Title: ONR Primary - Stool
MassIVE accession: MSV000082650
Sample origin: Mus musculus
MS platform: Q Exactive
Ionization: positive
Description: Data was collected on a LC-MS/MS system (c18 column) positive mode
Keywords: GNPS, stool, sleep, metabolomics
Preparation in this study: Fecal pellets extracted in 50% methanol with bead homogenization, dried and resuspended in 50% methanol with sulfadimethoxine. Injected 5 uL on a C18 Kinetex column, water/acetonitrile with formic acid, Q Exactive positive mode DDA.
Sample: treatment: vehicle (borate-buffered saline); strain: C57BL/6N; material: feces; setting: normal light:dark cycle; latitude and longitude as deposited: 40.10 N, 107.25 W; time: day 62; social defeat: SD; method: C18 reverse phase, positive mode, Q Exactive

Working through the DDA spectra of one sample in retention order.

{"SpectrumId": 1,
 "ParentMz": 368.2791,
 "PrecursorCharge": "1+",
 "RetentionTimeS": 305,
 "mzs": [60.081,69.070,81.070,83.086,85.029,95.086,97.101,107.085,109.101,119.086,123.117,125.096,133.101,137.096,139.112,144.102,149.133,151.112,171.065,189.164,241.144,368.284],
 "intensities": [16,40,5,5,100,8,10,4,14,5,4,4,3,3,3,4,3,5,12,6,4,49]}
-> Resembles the [M+H]+ spectrum of CAR 18:2 (m/z 424.3421); the precursor differs by -C4H8. Likely C21H37NO4, observed as [M+H]+. Suggests C4H8 fewer (shorter chain). Treat the relationship as a lead only.
Annotated peaks: 60.081: C3H10N+; 69.070: C5H9+; 81.070: C6H9+; 83.086: C6H11+; 85.029: C4H5O2+; 95.086: C7H11+; 97.101: C7H13+; 109.101: C8H13+; 123.117: C9H15+; 144.102: C7H14NO2+; 189.164: C14H21+; 368.284: C21H38NO4+ (precursor)

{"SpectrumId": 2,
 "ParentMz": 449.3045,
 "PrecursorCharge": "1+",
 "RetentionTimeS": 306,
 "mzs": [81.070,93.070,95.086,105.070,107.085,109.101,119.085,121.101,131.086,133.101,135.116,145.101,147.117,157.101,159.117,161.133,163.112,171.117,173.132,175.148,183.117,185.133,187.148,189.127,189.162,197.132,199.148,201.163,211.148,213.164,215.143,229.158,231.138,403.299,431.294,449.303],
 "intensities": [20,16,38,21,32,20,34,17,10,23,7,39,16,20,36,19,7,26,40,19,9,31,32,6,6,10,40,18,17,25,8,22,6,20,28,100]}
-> Ion formula C30H41O3+; adduct and structure open. Confidence 1.00.
Annotated peaks: 81.070: C6H9+; 93.070: C7H9+; 95.086: C7H11+; 105.070: C8H9+; 107.085: C8H11+; 109.101: C8H13+; 119.085: C9H11+; 121.101: C9H13+; 131.086: C10H11+; 133.101: C10H13+; 135.116: C10H15+; 145.101: C11H13+; 147.117: C11H15+; 157.101: C12H13+; 159.117: C12H15+; 161.133: C12H17+; 163.112: C11H15O+; 171.117: C13H15+; 173.132: C13H17+; 175.148: C13H19+; 183.117: C14H15+; 185.133: C14H17+; 187.148: C14H19+; 189.127: C13H17O+; 197.132: C15H17+; 199.148: C15H19+; 201.163: C15H21+; 211.148: C16H19+; 213.164: C16H21+; 215.143: C15H19O+; 229.158: C16H21O+; 231.138: C15H19O2+; 403.299: C29H39O+; 431.294: C30H39O2+; 449.303: C30H41O3+ (precursor)

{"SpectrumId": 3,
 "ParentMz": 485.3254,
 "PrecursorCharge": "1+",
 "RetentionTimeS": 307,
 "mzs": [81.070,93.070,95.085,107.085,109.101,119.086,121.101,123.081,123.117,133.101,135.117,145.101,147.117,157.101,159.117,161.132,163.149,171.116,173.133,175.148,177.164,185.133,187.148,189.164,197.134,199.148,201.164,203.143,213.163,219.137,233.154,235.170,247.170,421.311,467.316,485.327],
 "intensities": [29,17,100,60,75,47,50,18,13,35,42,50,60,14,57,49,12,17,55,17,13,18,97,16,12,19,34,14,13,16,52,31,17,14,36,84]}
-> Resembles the [M+H-H2O]+ spectrum of Asiatic Acid (CC1CCC2(C(=O)O)CCC3(C)C(=CCC4C5(C)CC(O)C(O)C(C)(CO)C5CCC43C)C2C1C, m/z 471.3469); the precursor differs by +O -H2. That gives C30H45O5+. Probably CH2 oxidized to a carbonyl; the site is not known. The formula is firmer than the structure.
Annotated peaks: 81.070: C6H9+; 93.070: C7H9+; 95.085: C7H11+; 107.085: C8H11+; 109.101: C8H13+; 119.086: C9H11+; 121.101: C9H13+; 123.081: C8H11O+; 133.101: C10H13+; 135.117: C10H15+; 145.101: C11H13+; 147.117: C11H15+; 157.101: C12H13+; 159.117: C12H15+; 161.132: C12H17+; 163.149: C12H19+; 171.116: C13H15+; 173.133: C13H17+; 175.148: C13H19+; 177.164: C13H21+; 187.148: C14H19+; 189.164: C14H21+; 199.148: C15H19+; 201.164: C15H21+; 203.143: C14H19O+; 213.163: C16H21+; 219.137: C14H19O2+; 233.154: C15H21O2+; 247.170: C16H23O2+; 421.311: C29H41O2+; 467.316: C30H43O4+; 485.327: C30H45O5+ (precursor)

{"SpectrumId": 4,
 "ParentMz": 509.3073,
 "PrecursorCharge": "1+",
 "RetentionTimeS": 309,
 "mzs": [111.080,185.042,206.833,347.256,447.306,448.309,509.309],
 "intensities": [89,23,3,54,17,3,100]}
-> C26H46NaO8+; most likely C26H46O8 as [M+Na]+. No structure assigned. Confidence 0.94.
Annotated peaks: 111.080: C7H11O+; 185.042: C6H10NaO5+; 347.256: C20H36NaO3+; 509.309: C26H46NaO8+ (precursor)

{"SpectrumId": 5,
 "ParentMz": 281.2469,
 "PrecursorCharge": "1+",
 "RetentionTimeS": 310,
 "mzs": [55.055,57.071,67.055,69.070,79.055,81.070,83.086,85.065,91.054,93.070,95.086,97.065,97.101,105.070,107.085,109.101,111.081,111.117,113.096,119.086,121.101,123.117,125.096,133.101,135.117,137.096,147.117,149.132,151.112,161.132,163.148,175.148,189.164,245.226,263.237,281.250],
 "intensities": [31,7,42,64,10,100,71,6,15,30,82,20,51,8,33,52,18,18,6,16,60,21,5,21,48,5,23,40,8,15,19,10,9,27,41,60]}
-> C18H32O2, seen as [M+H]+: FA 18:2.
Annotated peaks: 57.071: C4H9+; 67.055: C5H7+; 69.070: C5H9+; 81.070: C6H9+; 83.086: C6H11+; 91.054: C7H7+; 93.070: C7H9+; 95.086: C7H11+; 97.065: C6H9O+; 97.101: C7H13+; 105.070: C8H9+; 107.085: C8H11+; 109.101: C8H13+; 111.081: C7H11O+; 111.117: C8H15+; 119.086: C9H11+; 121.101: C9H13+; 123.117: C9H15+; 125.096: C8H13O+; 133.101: C10H13+; 135.117: C10H15+; 137.096: C9H13O+; 147.117: C11H15+; 149.132: C11H17+; 151.112: C10H15O+; 163.148: C12H19+; 245.226: C18H29+; 263.237: C18H31O+; 281.250: C18H33O2+ (precursor)
